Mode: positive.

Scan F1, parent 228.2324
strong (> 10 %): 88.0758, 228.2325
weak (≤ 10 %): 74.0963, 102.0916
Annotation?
C14H30NO+; most likely C14H29NO as [M+H]+. No structure assigned. RT = 2.6 min.
Structure candidates for C14H29NO [M+H]+, most likely first: Tetradecanamide, CCCCCCCCCCCCCC(N)=O (0.48) | 4-decylmorpholine, CCCCCCCCCCN1CCOCC1 (0.06) | something else (0.46)
Peak formulas, by exact mass: m/z 74.0963 C4H12N+ (C10H18O lost) | m/z 88.0758 C4H10NO+ (C10H20 lost) | m/z 102.0916 C5H12NO+ (C9H18 lost) | m/z 228.2325 C14H30NO+ precursor

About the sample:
Mass spectrometer: Q Exactive
Method: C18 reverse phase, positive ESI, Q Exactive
Run type: blank
Data set: ABX 3D Mouse Plates 17-21
MassIVE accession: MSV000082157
